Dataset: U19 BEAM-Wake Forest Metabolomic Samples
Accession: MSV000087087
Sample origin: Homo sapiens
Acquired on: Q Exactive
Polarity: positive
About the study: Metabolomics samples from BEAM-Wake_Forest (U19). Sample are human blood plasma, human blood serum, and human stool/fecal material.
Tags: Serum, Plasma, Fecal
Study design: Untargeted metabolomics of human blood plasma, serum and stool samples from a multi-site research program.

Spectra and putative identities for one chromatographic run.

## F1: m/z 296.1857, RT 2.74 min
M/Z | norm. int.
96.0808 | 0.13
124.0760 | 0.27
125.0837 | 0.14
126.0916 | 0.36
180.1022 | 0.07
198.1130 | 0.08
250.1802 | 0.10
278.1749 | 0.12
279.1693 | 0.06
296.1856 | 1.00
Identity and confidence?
Composition C16H26NO4+; not identified further. Estimated probability 0.99.
Assigned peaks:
- 96.0808: C6H10N+
- 124.0760: C7H10NO+ (C9H16O3 lost)
- 126.0916: C7H12NO+ (C9H14O3 lost)
- 180.1022: C10H14NO2+ (C6H12O2 lost)
- 198.1130: C10H16NO3+ (C6H10O lost)
- 250.1802: C15H24NO2+ (CH2O2 lost)
- 278.1749: C16H24NO3+ (H2O lost)
- 296.1856: C16H26NO4+ precursor

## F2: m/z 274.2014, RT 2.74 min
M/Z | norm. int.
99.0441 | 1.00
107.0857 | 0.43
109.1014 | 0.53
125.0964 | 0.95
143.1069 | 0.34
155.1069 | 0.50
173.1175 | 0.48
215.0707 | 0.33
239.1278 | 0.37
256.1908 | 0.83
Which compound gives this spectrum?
Tentative composition C14H28NO4+. Estimated probability 0.89.
Assigned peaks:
- 99.0441: C5H7O2+ (C9H21NO2 lost)
- 107.0857: C8H11+ (C6H17NO4 lost)
- 109.1014: C8H13+ (C6H15NO4 lost)
- 125.0964: C8H13O+ (C6H15NO3 lost)
- 143.1069: C8H15O2+ (C6H13NO2 lost)
- 155.1069: C9H15O2+ (C5H13NO2 lost)
- 173.1175: C9H17O3+ (C5H11NO lost)
- 256.1908: C14H26NO3+ (H2O lost)

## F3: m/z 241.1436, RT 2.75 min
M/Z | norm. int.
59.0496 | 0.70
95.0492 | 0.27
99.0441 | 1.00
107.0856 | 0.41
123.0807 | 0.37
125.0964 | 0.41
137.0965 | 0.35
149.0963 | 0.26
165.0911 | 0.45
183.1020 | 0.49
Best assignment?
Composition C13H21O4+; not identified further. Estimated probability 0.93.
Assigned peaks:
- 59.0496: C3H7O+ (C10H14O3 lost)
- 95.0492: C6H7O+ (C7H14O3 lost)
- 99.0441: C5H7O2+ (C8H14O2 lost)
- 107.0856: C8H11+ (C5H10O4 lost)
- 123.0807: C8H11O+ (C5H10O3 lost)
- 125.0964: C8H13O+ (C5H8O3 lost)
- 137.0965: C9H13O+ (C4H8O3 lost)
- 149.0963: C10H13O+ (C3H8O3 lost)
- 165.0911: C10H13O2+ (C3H8O2 lost)
- 183.1020: C10H15O3+ (C3H6O lost)

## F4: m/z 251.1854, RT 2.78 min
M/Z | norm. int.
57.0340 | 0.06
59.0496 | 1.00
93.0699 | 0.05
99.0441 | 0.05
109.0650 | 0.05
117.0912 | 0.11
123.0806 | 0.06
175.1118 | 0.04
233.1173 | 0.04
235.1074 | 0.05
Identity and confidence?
C12H27O5+; most likely C12H26O5 as [M+H]+. No structure assigned. Class: Organooxygen compounds. Estimated probability 0.95.
Assigned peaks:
- 57.0340: C3H5O+ (C9H22O4 lost)
- 59.0496: C3H7O+ (C9H20O4 lost)
- 93.0699: C7H9+ (C5H18O5 lost)
- 99.0441: C5H7O2+ (C7H20O3 lost)
- 109.0650: C7H9O+ (C5H18O4 lost)
- 117.0912: C6H13O2+ (C6H14O3 lost)
- 123.0806: C8H11O+ (C4H16O4 lost)
Structure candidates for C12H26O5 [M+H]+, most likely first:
- Tetrapropylene glycol, CC(O)COC(C)COC(C)COC(C)CO, p=48%
- CC(O)COCC(C)OC(C)COCC(C)O, p=5%
- 1-[2-[2-(2-hydroxypropoxy)propoxy]propoxy]propan-2-ol, CC(O)COCC(C)OCC(C)OCC(C)O, p=4%
- CC(O)COC(C)COCC(C)OCC(C)O, p=4%
- other, p=39%

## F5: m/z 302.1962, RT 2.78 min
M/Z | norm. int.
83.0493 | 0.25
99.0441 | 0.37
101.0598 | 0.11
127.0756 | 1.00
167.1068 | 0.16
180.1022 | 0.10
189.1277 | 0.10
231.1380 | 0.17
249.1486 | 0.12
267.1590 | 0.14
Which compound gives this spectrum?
C15H28NO5+; most likely C15H24O5 as [M+NH4]+. No structure assigned. Estimated probability 0.99.
Assigned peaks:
- 83.0493: C5H7O+
- 99.0441: C5H7O2+
- 101.0598: C5H9O2+
- 127.0756: C7H11O2+ (C8H17NO3 lost)
- 167.1068: C10H15O2+ (C5H13NO3 lost)
- 189.1277: C13H17O+ (C2H11NO4 lost)
- 231.1380: C15H19O2+ (H9NO3 lost)
- 249.1486: C15H21O3+ (2 H2O + NH3 lost)
- 267.1590: C15H23O4+ (H2O + NH3 lost)
Structure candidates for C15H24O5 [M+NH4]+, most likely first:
- 14-hydroxypentadecane-2,5,8,11-tetrone, CC(=O)CCC(=O)CCC(=O)CCC(=O)CCC(C)O, p=15%
- other, p=85%

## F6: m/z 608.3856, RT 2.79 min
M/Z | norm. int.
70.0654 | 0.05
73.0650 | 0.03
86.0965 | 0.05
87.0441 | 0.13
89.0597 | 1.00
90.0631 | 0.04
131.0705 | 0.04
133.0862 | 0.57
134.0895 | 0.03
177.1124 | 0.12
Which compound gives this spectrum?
C26H54O14, [M+NH4]+: HO-PEG13-OH or an isomer (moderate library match). OCCOCCOCCOCCOCCOCCOCCOCCOCCOCCOCCOCCOCCO.
Assigned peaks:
- 73.0650: C4H9O+
- 87.0441: C4H7O2+
- 89.0597: C4H9O2+
- 133.0862: C6H13O3+
- 177.1124: C8H17O4+

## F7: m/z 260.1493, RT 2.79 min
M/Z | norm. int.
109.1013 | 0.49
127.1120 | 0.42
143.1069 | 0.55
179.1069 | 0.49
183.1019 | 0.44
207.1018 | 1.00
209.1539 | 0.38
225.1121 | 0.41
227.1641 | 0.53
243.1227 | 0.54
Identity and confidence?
C12H22NO5+; most likely C12H18O5 as [M+NH4]+. No structure assigned. Estimated probability 0.96.
Assigned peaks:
- 109.1013: C8H13+ (C4H9NO5 lost)
- 127.1120: C8H15O+ (C4H7NO4 lost)
- 143.1069: C8H15O2+ (C4H7NO3 lost)
- 179.1069: C11H15O2+ (CH7NO3 lost)
- 183.1019: C10H15O3+ (C2H7NO2 lost)
- 207.1018: C12H15O3+ (2 H2O + NH3 lost)
- 225.1121: C12H17O4+ (H2O + NH3 lost)
- 243.1227: C12H19O5+ (NH3 lost)

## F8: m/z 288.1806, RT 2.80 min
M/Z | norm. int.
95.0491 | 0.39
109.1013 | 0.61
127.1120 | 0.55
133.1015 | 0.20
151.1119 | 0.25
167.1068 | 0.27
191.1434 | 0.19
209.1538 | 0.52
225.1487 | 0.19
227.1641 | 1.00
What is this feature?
Composition C14H26NO5+; not identified further. Estimated probability 0.99.
Assigned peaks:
- 95.0491: C6H7O+ (C8H19NO4 lost)
- 109.1013: C8H13+ (C6H13NO5 lost)
- 127.1120: C8H15O+ (C6H11NO4 lost)
- 133.1015: C10H13+ (C4H13NO5 lost)
- 151.1119: C10H15O+ (C4H11NO4 lost)
- 167.1068: C10H15O2+ (C4H11NO3 lost)
- 191.1434: C13H19O+ (CH7NO4 lost)
- 209.1538: C13H21O2+ (CH5NO3 lost)
- 225.1487: C13H21O3+ (CH5NO2 lost)
- 227.1641: C13H23O3+ (CH3NO2 lost)

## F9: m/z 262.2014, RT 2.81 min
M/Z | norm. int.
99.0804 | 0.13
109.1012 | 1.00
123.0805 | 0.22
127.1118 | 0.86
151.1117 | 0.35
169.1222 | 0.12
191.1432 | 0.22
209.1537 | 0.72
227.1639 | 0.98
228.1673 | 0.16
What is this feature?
C13H28NO4+; most likely C13H24O4 as [M+NH4]+. No structure assigned. Estimated probability 0.99.
Assigned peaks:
- 99.0804: C6H11O+ (C7H17NO3 lost)
- 109.1012: C8H13+ (C5H15NO4 lost)
- 123.0805: C8H11O+ (C5H17NO3 lost)
- 127.1118: C8H15O+ (C5H13NO3 lost)
- 151.1117: C10H15O+ (C3H13NO3 lost)
- 169.1222: C10H17O2+ (C3H11NO2 lost)
- 191.1432: C13H19O+ (H9NO3 lost)
- 209.1537: C13H21O2+ (2 H2O + NH3 lost)
- 227.1639: C13H23O3+ (H2O + NH3 lost)
Structure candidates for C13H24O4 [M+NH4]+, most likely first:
- CC(=O)CCC(O)C1(C)CCC(C(C)(C)O)O1, p=11%
- other, p=89%

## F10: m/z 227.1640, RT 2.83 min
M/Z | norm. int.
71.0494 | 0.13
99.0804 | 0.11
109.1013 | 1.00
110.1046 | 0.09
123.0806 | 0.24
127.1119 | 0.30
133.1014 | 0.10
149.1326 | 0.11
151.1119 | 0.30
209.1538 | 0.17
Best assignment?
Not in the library, but it fragments like 6-[(2Z)-pent-2-en-1-yl]oxan-2-one (CCC=CCC1CCCC(=O)O1) offset by +58.0419 = +C3H6O. Ion C13H23O3+, neutral C13H22O3. The link is tentative. Co-elutes with F8, which gives this ion as a fragment: possibly formed in the source.
Assigned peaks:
- 71.0494: C4H7O+ (C9H16O2 lost)
- 109.1013: C8H13+ (C5H10O3 lost)
- 123.0806: C8H11O+ (C5H12O2 lost)
- 127.1119: C8H15O+ (C5H8O2 lost)
- 133.1014: C10H13+ (C3H10O3 lost)
- 151.1119: C10H15O+ (C3H8O2 lost)
- 209.1538: C13H21O2+ (H2O lost)

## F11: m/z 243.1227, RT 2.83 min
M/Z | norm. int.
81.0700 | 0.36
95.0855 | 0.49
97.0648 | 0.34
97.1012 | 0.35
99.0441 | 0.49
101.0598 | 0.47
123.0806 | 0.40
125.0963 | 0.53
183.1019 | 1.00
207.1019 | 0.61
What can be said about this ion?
Precursor ion composition C12H19O5+; no structure assigned. Co-elutes with F7, which gives this ion as a fragment: possibly formed in the source.
Assigned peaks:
- 81.0700: C6H9+ (C6H10O5 lost)
- 95.0855: C7H11+ (C5H8O5 lost)
- 97.0648: C6H9O+ (C6H10O4 lost)
- 97.1012: C7H13+ (C5H6O5 lost)
- 99.0441: C5H7O2+ (C7H12O3 lost)
- 101.0598: C5H9O2+ (C7H10O3 lost)
- 123.0806: C8H11O+ (C4H8O4 lost)
- 125.0963: C8H13O+ (C4H6O4 lost)
- 183.1019: C10H15O3+ (C2H4O2 lost)
- 207.1019: C12H15O3+ (2 H2O lost)

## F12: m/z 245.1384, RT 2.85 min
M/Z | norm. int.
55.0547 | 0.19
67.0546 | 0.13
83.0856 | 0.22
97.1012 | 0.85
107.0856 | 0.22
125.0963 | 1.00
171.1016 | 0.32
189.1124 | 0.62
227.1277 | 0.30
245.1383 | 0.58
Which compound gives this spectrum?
Composition C12H21O5+; not identified further. Estimated probability 0.99.
Assigned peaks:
- 55.0547: C4H7+ (C8H14O5 lost)
- 67.0546: C5H7+ (C7H14O5 lost)
- 83.0856: C6H11+ (C6H10O5 lost)
- 97.1012: C7H13+ (C5H8O5 lost)
- 107.0856: C8H11+ (C4H10O5 lost)
- 125.0963: C8H13O+ (C4H8O4 lost)
- 171.1016: C9H15O3+ (C3H6O2 lost)
- 189.1124: C9H17O4+ (C3H4O lost)
- 227.1277: C12H19O4+ (H2O lost)
- 245.1383: C12H21O5+ precursor

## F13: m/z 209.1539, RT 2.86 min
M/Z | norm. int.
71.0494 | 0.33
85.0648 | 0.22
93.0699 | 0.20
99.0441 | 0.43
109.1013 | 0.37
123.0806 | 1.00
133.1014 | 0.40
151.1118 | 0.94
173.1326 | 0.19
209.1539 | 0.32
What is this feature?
Composition C13H21O2+; not identified further. Estimated probability 1.00. Possibly an in-source product of F8.
Assigned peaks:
- 71.0494: C4H7O+ (C9H14O lost)
- 85.0648: C5H9O+ (C8H12O lost)
- 93.0699: C7H9+ (C6H12O2 lost)
- 99.0441: C5H7O2+ (C8H14 lost)
- 109.1013: C8H13+ (C5H8O2 lost)
- 123.0806: C8H11O+ (C5H10O lost)
- 133.1014: C10H13+ (C3H8O2 lost)
- 151.1118: C10H15O+ (C3H6O lost)
- 173.1326: C13H17+ (2 H2O lost)
- 209.1539: C13H21O2+ precursor

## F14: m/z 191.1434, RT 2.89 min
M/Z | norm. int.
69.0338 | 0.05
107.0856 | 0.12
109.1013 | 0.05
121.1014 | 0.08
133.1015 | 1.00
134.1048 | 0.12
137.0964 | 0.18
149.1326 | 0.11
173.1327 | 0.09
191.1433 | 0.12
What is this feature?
Composition C13H19O+; not identified further. Estimated probability 1.00.
Assigned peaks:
- 69.0338: C4H5O+ (C9H14 lost)
- 107.0856: C8H11+ (C5H8O lost)
- 109.1013: C8H13+ (C5H6O lost)
- 121.1014: C9H13+ (C4H6O lost)
- 133.1015: C10H13+ (C3H6O lost)
- 137.0964: C9H13O+ (C4H6 lost)
- 149.1326: C11H17+ (C2H2O lost)
- 173.1327: C13H17+ (H2O lost)
- 191.1433: C13H19O+ precursor

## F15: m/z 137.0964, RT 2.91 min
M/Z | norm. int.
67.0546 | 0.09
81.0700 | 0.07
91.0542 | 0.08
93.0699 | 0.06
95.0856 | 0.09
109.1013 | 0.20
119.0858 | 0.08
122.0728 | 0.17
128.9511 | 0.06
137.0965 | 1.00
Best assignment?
Composition C9H13O+; not identified further. Estimated probability 1.00. May be an in-source fragment of F14.
Assigned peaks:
- 67.0546: C5H7+ (C4H6O lost)
- 81.0700: C6H9+ (C3H4O lost)
- 91.0542: C7H7+ (C2H6O lost)
- 93.0699: C7H9+ (C2H4O lost)
- 95.0856: C7H11+ (C2H2O lost)
- 109.1013: C8H13+ (CO lost)
- 119.0858: C9H11+ (H2O lost)
- 122.0728: C8H10O+•
- 137.0965: C9H13O+ precursor

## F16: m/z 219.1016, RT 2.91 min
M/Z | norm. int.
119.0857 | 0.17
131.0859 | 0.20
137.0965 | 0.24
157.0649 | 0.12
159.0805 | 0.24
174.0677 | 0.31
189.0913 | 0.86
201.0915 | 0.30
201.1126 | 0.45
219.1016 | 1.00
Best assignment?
Composition C13H15O3+; not identified further. Estimated probability 1.00.
Assigned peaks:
- 119.0857: C9H11+ (C4H4O3 lost)
- 131.0859: C10H11+ (C3H4O3 lost)
- 137.0965: C9H13O+ (C4H2O2 lost)
- 157.0649: C11H9O+ (C2H6O2 lost)
- 159.0805: C11H11O+ (C2H4O2 lost)
- 174.0677: C11H10O2+•
- 189.0913: C12H13O2+ (CH2O lost)
- 201.0915: C13H13O2+ (H2O lost)
- 219.1016: C13H15O3+ precursor

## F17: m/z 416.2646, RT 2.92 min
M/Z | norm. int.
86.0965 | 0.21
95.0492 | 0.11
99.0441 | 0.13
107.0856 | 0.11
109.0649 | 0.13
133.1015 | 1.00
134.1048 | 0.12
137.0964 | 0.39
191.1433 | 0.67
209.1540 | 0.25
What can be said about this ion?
Composition C21H38NO7+; not identified further. Estimated probability 0.97.
Assigned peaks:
- 95.0492: C6H7O+
- 99.0441: C5H7O2+
- 107.0856: C8H11+
- 109.0649: C7H9O+
- 133.1015: C10H13+
- 137.0964: C9H13O+
- 191.1433: C13H19O+
- 209.1540: C13H21O2+

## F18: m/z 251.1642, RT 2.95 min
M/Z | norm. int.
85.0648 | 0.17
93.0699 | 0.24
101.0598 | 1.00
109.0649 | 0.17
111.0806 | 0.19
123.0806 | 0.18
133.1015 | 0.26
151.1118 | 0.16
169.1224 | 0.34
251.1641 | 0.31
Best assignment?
Composition C15H23O3+; not identified further. Estimated probability 1.00.
Assigned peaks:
- 85.0648: C5H9O+ (C10H14O2 lost)
- 93.0699: C7H9+ (C8H14O3 lost)
- 101.0598: C5H9O2+ (C10H14O lost)
- 109.0649: C7H9O+ (C8H14O2 lost)
- 111.0806: C7H11O+ (C8H12O2 lost)
- 123.0806: C8H11O+ (C7H12O2 lost)
- 133.1015: C10H13+ (C5H10O3 lost)
- 151.1118: C10H15O+ (C5H8O2 lost)
- 169.1224: C10H17O2+ (C5H6O lost)
- 251.1641: C15H23O3+ precursor

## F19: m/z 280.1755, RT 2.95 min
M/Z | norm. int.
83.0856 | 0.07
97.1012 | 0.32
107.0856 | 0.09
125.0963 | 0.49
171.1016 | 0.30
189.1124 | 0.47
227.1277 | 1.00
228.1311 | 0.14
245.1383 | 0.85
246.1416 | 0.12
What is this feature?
C12H26NO6+; most likely C12H22O6 as [M+NH4]+. No structure assigned. Estimated probability 1.00.
Assigned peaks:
- 83.0856: C6H11+ (C6H15NO6 lost)
- 97.1012: C7H13+ (C5H13NO6 lost)
- 107.0856: C8H11+ (C4H15NO6 lost)
- 125.0963: C8H13O+ (C4H13NO5 lost)
- 171.1016: C9H15O3+ (C3H11NO3 lost)
- 189.1124: C9H17O4+ (C3H9NO2 lost)
- 227.1277: C12H19O4+ (2 H2O + NH3 lost)
- 245.1383: C12H21O5+ (H2O + NH3 lost)

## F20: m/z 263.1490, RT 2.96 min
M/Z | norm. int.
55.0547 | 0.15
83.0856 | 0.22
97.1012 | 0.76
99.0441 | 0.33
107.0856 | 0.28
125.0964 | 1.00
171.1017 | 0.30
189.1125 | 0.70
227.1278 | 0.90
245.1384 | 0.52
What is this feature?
Tentative: MG 9:1;O2 (C12H22O6, [M+H]+). Class: monoacylglycerol.
Assigned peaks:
- 55.0547: C4H7+
- 83.0856: C6H11+ (C6H12O6 lost)
- 97.1012: C7H13+ (C5H10O6 lost)
- 107.0856: C8H11+ (C4H12O6 lost)
- 125.0964: C8H13O+ (C4H10O5 lost)
- 171.1017: C9H15O3+ (C3H8O3 lost)
- 189.1125: C9H17O4+ (C3H6O2 lost)
- 227.1278: C12H19O4+ (2 H2O lost)
- 245.1384: C12H21O5+ (H2O lost)

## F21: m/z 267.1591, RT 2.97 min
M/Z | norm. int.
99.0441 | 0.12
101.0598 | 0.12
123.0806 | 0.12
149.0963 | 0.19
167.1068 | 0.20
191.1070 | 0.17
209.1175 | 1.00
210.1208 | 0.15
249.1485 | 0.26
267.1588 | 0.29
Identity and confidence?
Composition C15H23O4+; not identified further. Estimated probability 1.00.
Assigned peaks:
- 99.0441: C5H7O2+ (C10H16O2 lost)
- 101.0598: C5H9O2+ (C10H14O2 lost)
- 123.0806: C8H11O+ (C7H12O3 lost)
- 149.0963: C10H13O+ (C5H10O3 lost)
- 167.1068: C10H15O2+ (C5H8O2 lost)
- 191.1070: C12H15O2+ (C3H8O2 lost)
- 209.1175: C12H17O3+ (C3H6O lost)
- 249.1485: C15H21O3+ (H2O lost)
- 267.1588: C15H23O4+ precursor

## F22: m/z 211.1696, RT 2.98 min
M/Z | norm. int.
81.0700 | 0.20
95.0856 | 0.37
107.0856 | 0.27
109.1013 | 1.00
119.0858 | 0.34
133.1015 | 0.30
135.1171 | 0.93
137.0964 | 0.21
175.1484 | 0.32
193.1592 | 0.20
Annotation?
Composition C13H23O2+; not identified further. Estimated probability 1.00.
Assigned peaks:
- 81.0700: C6H9+ (C7H14O2 lost)
- 95.0856: C7H11+ (C6H12O2 lost)
- 107.0856: C8H11+ (C5H12O2 lost)
- 109.1013: C8H13+ (C5H10O2 lost)
- 133.1015: C10H13+ (C3H10O2 lost)
- 135.1171: C10H15+ (C3H8O2 lost)
- 137.0964: C9H13O+ (C4H10O lost)
- 175.1484: C13H19+ (2 H2O lost)
- 193.1592: C13H21O+ (H2O lost)

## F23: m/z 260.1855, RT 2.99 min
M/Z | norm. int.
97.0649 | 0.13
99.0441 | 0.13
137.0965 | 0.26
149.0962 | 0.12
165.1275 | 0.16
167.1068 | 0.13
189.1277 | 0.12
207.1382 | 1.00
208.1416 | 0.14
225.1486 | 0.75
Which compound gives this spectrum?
C13H26NO4+; most likely C13H22O4 as [M+NH4]+. No structure assigned. Estimated probability 0.97.
Assigned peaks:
- 97.0649: C6H9O+ (C7H17NO3 lost)
- 99.0441: C5H7O2+ (C8H19NO2 lost)
- 137.0965: C9H13O+ (C4H13NO3 lost)
- 149.0962: C10H13O+ (C3H13NO3 lost)
- 165.1275: C11H17O+ (C2H9NO3 lost)
- 167.1068: C10H15O2+ (C3H11NO2 lost)
- 189.1277: C13H17O+ (H9NO3 lost)
- 207.1382: C13H19O2+ (2 H2O + NH3 lost)
- 225.1486: C13H21O3+ (H2O + NH3 lost)

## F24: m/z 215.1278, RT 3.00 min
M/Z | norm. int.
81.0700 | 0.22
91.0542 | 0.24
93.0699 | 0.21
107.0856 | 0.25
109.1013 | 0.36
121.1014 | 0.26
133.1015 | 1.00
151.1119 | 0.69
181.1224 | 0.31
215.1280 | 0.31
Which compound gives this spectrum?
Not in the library, but it fragments like Dodecanedioic acid (O=C(O)CCCCCCCCCCC(=O)O) offset by -16.0313 = -CH4. Likely C11H18O4, observed as [M+H]+. The formula is firmer than the structure.
Assigned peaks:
- 81.0700: C6H9+ (C5H10O4 lost)
- 91.0542: C7H7+ (C4H12O4 lost)
- 93.0699: C7H9+ (C4H10O4 lost)
- 107.0856: C8H11+ (C3H8O4 lost)
- 109.1013: C8H13+ (C3H6O4 lost)
- 121.1014: C9H13+ (C2H6O4 lost)
- 133.1015: C10H13+ (CH6O4 lost)
- 151.1119: C10H15O+ (CH2O2 + H2O lost)
- 215.1280: C11H19O4+ precursor

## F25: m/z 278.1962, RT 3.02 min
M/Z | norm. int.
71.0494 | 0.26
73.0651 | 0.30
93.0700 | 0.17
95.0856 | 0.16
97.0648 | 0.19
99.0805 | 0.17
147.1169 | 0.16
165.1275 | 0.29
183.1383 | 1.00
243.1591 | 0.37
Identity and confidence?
C13H28NO5+; most likely C13H24O5 as [M+NH4]+. No structure assigned. Estimated probability 0.96.
Assigned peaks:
- 71.0494: C4H7O+
- 73.0651: C4H9O+
- 93.0700: C7H9+ (C6H19NO5 lost)
- 95.0856: C7H11+ (C6H17NO5 lost)
- 97.0648: C6H9O+ (C7H19NO4 lost)
- 99.0805: C6H11O+ (C7H17NO4 lost)
- 147.1169: C11H15+ (C2H13NO5 lost)
- 165.1275: C11H17O+ (C2H11NO4 lost)
- 183.1383: C11H19O2+ (C2H9NO3 lost)
- 243.1591: C13H23O4+ (H2O + NH3 lost)

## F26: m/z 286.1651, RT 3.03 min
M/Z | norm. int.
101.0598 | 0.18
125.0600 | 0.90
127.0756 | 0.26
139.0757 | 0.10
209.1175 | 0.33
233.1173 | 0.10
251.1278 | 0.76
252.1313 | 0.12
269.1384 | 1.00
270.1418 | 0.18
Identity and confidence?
C14H24NO5+; most likely C14H20O5 as [M+NH4]+. No structure assigned. Estimated probability 0.99.
Assigned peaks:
- 101.0598: C5H9O2+ (C9H15NO3 lost)
- 125.0600: C7H9O2+ (C7H15NO3 lost)
- 127.0756: C7H11O2+ (C7H13NO3 lost)
- 139.0757: C8H11O2+ (C6H13NO3 lost)
- 209.1175: C12H17O3+ (C2H7NO2 lost)
- 233.1173: C14H17O3+ (2 H2O + NH3 lost)
- 251.1278: C14H19O4+ (H2O + NH3 lost)
- 269.1384: C14H21O5+ (NH3 lost)

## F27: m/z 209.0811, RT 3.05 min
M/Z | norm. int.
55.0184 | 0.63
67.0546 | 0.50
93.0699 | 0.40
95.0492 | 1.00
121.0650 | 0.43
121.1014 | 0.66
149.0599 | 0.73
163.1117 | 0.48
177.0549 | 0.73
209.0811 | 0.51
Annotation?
Composition C11H13O4+; not identified further. Estimated probability 1.00.
Assigned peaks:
- 55.0184: C3H3O+ (C8H10O3 lost)
- 67.0546: C5H7+ (C6H6O4 lost)
- 93.0699: C7H9+ (C4H4O4 lost)
- 95.0492: C6H7O+ (C5H6O3 lost)
- 121.0650: C8H9O+ (C3H4O3 lost)
- 121.1014: C9H13+ (C2O4 lost)
- 149.0599: C9H9O2+ (C2H4O2 lost)
- 177.0549: C10H9O3+ (CH4O lost)
- 209.0811: C11H13O4+ precursor

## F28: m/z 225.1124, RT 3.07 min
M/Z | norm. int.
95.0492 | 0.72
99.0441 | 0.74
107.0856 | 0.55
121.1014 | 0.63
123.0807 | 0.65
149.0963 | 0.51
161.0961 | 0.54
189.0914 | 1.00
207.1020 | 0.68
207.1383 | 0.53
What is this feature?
Composition C12H17O4+; not identified further. Estimated probability 1.00.
Assigned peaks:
- 95.0492: C6H7O+ (C6H10O3 lost)
- 99.0441: C5H7O2+ (C7H10O2 lost)
- 107.0856: C8H11+ (C4H6O4 lost)
- 121.1014: C9H13+ (C3H4O4 lost)
- 123.0807: C8H11O+ (C4H6O3 lost)
- 149.0963: C10H13O+ (C2H4O3 lost)
- 161.0961: C11H13O+ (CH2O2 + H2O lost)
- 189.0914: C12H13O2+ (2 H2O lost)
- 207.1020: C12H15O3+ (H2O lost)

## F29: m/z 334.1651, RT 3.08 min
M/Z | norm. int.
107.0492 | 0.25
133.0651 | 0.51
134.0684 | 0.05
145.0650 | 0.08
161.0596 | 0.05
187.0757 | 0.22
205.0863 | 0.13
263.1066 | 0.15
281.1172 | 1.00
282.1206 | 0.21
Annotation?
C18H24NO5+; most likely C18H20O5 as [M+NH4]+. No structure assigned. Estimated probability 0.96.
Assigned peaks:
- 107.0492: C7H7O+
- 133.0651: C9H9O+
- 145.0650: C10H9O+ (C8H15NO4 lost)
- 161.0596: C10H9O2+ (C8H15NO3 lost)
- 187.0757: C12H11O2+ (C6H13NO3 lost)
- 205.0863: C12H13O3+ (C6H11NO2 lost)
- 263.1066: C18H15O2+ (H9NO3 lost)
- 281.1172: C18H17O3+ (2 H2O + NH3 lost)

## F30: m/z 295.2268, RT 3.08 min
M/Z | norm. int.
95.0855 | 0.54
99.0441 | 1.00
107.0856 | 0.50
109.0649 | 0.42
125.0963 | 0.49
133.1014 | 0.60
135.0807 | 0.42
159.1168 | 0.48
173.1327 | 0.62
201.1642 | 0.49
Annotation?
Composition C18H31O3+; not identified further. Estimated probability 1.00.
Assigned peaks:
- 95.0855: C7H11+
- 99.0441: C5H7O2+ (C13H24O lost)
- 107.0856: C8H11+ (C10H20O3 lost)
- 109.0649: C7H9O+ (C11H22O2 lost)
- 125.0963: C8H13O+ (C10H18O2 lost)
- 133.1014: C10H13+ (C8H18O3 lost)
- 135.0807: C9H11O+ (C9H20O2 lost)
- 159.1168: C12H15+ (C6H16O3 lost)
- 201.1642: C15H21+ (C3H10O3 lost)

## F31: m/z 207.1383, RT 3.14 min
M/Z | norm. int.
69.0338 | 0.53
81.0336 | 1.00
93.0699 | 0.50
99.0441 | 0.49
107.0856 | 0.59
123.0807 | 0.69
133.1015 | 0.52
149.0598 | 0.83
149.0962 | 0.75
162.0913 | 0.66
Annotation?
Composition C13H19O2+; not identified further. Estimated probability 0.96.
Assigned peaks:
- 69.0338: C4H5O+ (C9H14O lost)
- 81.0336: C5H5O+ (C8H14O lost)
- 93.0699: C7H9+ (C6H10O2 lost)
- 99.0441: C5H7O2+ (C8H12 lost)
- 107.0856: C8H11+ (C5H8O2 lost)
- 123.0807: C8H11O+ (C5H8O lost)
- 133.1015: C10H13+ (C3H6O2 lost)
- 149.0598: C9H9O2+ (C4H10 lost)
- 149.0962: C10H13O+ (C3H6O lost)

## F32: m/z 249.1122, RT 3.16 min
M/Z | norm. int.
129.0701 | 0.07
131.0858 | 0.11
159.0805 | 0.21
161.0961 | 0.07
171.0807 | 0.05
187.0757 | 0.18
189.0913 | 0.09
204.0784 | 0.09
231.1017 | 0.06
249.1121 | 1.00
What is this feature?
Composition C14H17O4+; not identified further. Estimated probability 1.00.
Assigned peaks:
- 129.0701: C10H9+ (C4H8O4 lost)
- 131.0858: C10H11+ (C4H6O4 lost)
- 159.0805: C11H11O+ (C3H6O3 lost)
- 161.0961: C11H13O+ (C3H4O3 lost)
- 171.0807: C12H11O+ (C2H6O3 lost)
- 187.0757: C12H11O2+ (C2H6O2 lost)
- 189.0913: C12H13O2+ (C2H4O2 lost)
- 204.0784: C12H12O3+•
- 231.1017: C14H15O3+ (H2O lost)
- 249.1121: C14H17O4+ precursor

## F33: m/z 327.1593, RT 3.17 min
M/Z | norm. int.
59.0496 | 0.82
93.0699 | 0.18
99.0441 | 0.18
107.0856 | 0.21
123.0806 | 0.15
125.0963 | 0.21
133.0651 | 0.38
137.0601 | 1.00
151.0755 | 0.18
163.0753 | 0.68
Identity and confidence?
Composition C20H23O4+; not identified further. Estimated probability 1.00.
Assigned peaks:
- 59.0496: C3H7O+
- 93.0699: C7H9+
- 99.0441: C5H7O2+
- 107.0856: C8H11+
- 123.0806: C8H11O+
- 125.0963: C8H13O+
- 133.0651: C9H9O+ (C11H14O3 lost)
- 137.0601: C8H9O2+ (C12H14O2 lost)
- 151.0755: C9H11O2+ (C11H12O2 lost)
- 163.0753: C10H11O2+ (C10H12O2 lost)

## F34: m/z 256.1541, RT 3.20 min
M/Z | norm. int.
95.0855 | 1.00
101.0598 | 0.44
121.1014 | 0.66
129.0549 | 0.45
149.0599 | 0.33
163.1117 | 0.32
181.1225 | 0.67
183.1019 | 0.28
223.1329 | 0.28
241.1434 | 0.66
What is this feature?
Tentative composition C13H22NO4+. Estimated probability 0.84.
Assigned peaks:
- 95.0855: C7H11+ (C6H11NO4 lost)
- 101.0598: C5H9O2+ (C8H13NO2 lost)
- 121.1014: C9H13+ (C4H9NO4 lost)
- 129.0549: C6H9O3+ (C7H13NO lost)
- 163.1117: C11H15O+ (C2H7NO3 lost)
- 181.1225: C11H17O2+ (C2H5NO2 lost)
- 183.1019: C10H15O3+ (C3H7NO lost)

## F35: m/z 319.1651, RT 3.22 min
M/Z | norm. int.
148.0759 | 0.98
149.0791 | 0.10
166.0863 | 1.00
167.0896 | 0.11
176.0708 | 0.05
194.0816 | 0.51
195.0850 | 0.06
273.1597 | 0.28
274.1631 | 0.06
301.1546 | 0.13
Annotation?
C17H23N2O4+; most likely C17H22N2O4 as [M+H]+. No structure assigned. Estimated probability 0.96.
Assigned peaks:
- 148.0759: C9H10NO+ (C8H13NO3 lost)
- 166.0863: C9H12NO2+ (C8H11NO2 lost)
- 176.0708: C10H10NO2+ (C7H13NO2 lost)
- 194.0816: C10H12NO3+ (C7H11NO lost)
- 273.1597: C16H21N2O2+ (CH2O2 lost)
- 301.1546: C17H21N2O3+ (H2O lost)

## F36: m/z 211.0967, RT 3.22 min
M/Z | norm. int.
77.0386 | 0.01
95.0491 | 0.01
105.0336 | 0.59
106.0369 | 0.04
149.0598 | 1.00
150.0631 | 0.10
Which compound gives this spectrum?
C11H15O4+; most likely C11H14O4 as [M+H]+. No structure assigned. Class: Benzene and substituted derivatives. Estimated probability 1.00.
Assigned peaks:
- 105.0336: C7H5O+ (C4H10O3 lost)
- 149.0598: C9H9O2+ (C2H6O2 lost)
Structure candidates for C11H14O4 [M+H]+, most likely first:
- 2-(2-Hydroxyethoxy)ethyl benzoate, O=C(OCCOCCO)c1ccccc1, p=60%
- other, p=40%

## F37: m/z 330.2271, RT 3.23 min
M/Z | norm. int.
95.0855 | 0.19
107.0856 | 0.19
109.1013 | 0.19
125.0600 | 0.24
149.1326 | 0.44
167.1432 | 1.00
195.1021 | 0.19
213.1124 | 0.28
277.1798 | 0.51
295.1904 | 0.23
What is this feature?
C17H32NO5+; most likely C17H28O5 as [M+NH4]+. No structure assigned. Estimated probability 0.93.
Assigned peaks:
- 95.0855: C7H11+
- 107.0856: C8H11+
- 109.1013: C8H13+
- 125.0600: C7H9O2+
- 149.1326: C11H17+ (C6H15NO5 lost)
- 167.1432: C11H19O+ (C6H13NO4 lost)
- 213.1124: C11H17O4+ (C6H15NO lost)
- 277.1798: C17H25O3+ (2 H2O + NH3 lost)
- 295.1904: C17H27O4+ (H2O + NH3 lost)

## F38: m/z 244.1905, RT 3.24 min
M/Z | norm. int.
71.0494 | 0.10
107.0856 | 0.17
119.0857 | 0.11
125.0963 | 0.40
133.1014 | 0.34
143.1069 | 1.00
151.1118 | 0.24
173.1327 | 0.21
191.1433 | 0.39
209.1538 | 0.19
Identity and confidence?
C13H26NO3+; most likely C13H22O3 as [M+NH4]+. No structure assigned. Estimated probability 0.95.
Assigned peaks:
- 71.0494: C4H7O+ (C9H19NO2 lost)
- 107.0856: C8H11+ (C5H15NO3 lost)
- 119.0857: C9H11+ (C4H15NO3 lost)
- 125.0963: C8H13O+ (C5H13NO2 lost)
- 133.1014: C10H13+ (C3H13NO3 lost)
- 143.1069: C8H15O2+ (C5H11NO lost)
- 151.1118: C10H15O+ (C3H11NO2 lost)
- 173.1327: C13H17+ (H9NO3 lost)
- 191.1433: C13H19O+ (2 H2O + NH3 lost)
- 209.1538: C13H21O2+ (H2O + NH3 lost)
